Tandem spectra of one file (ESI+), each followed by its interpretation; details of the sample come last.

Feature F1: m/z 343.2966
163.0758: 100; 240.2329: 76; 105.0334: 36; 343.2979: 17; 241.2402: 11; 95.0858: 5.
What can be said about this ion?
The ion is C19H39N2O3+. Class: Carboxylic acids and derivatives. Eluted at 4.5 min.
Peak formulas, by exact mass: 343.2979: C19H39N2O3+ precursor; 240.2329: C15H30NO+; 163.0758: C10H11O2+; 105.0334: C7H5O+; 95.0858: C7H11+

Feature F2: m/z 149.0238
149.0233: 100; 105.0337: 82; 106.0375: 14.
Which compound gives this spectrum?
The ion is C8H5O3+. Eluted at 6.2 min.
Peak formulas, by exact mass: 149.0233: C8H5O3+ precursor; 105.0337: C7H5O+

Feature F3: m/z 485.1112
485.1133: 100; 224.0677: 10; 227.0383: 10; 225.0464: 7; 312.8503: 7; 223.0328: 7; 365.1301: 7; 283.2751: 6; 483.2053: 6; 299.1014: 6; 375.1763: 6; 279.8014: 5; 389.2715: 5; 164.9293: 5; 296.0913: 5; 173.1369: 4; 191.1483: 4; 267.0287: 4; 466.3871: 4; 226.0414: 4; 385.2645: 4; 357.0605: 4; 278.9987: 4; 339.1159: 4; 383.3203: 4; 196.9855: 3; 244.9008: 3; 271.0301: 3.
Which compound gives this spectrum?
The ion is C23H21F3N2NaO3S+. Another ion of the same compound would help confirm this. Eluted at 6.9 min.
Peak formulas, by exact mass: 485.1133: C23H21F3N2NaO3S+ precursor; 227.0383: C11H6F2N2Na+

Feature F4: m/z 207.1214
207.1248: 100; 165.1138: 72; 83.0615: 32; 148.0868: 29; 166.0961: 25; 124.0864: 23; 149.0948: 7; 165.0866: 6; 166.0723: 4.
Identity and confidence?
The ion is C10H15N4O+. Eluted at 7.7 min.
Peak formulas, by exact mass: 207.1248: C10H15N4O+ precursor; 165.1138: C8H13N4+; 148.0868: C8H10N3+; 124.0864: C6H10N3+

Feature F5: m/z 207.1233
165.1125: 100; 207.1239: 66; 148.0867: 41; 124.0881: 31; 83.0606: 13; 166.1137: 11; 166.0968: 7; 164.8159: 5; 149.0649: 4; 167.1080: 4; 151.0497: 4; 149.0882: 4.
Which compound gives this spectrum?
C10H15N4O+; most likely C10H14N4O as [M+H]+. No structure assigned. Eluted at 9.0 min.
Peak formulas, by exact mass: 207.1239: C10H15N4O+ precursor; 166.0968: C8H12N3O+; 165.1125: C8H13N4+; 148.0867: C8H10N3+; 83.0606: C4H7N2+

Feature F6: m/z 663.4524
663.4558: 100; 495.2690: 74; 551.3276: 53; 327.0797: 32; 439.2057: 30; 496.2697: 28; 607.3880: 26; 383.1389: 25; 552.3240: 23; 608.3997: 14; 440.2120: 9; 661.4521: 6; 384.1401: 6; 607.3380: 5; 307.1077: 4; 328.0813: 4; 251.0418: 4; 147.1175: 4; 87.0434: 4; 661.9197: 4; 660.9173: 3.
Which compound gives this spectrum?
[M+H]+ of Tris(2,4-di-tert-butylphenyl)phosphate (C42H63O4P); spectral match. CC(C)(C)c1ccc(OP(=O)(Oc2ccc(C(C)(C)C)cc2C(C)(C)C)Oc2ccc(C(C)(C)C)cc2C(C)(C)C)c(C(C)(C)C)c1. (Organic acids and derivatives / Organic phosphoric acids and derivatives). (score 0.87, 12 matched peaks). Eluted at 10.3 min.
Peak formulas, by exact mass: 663.4558: C42H64O4P+ precursor; 608.3997: C38H57O4P+•; 607.3880: C38H56O4P+; 551.3276: C34H48O4P+; 383.1389: C22H24O4P+

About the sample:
Acquired on: maXis
Study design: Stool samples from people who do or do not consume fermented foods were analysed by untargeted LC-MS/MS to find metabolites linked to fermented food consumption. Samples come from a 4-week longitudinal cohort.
This injection: run type: blank
Title: Danone fermentation study
Tags: fecal, fermentation, fermented foods
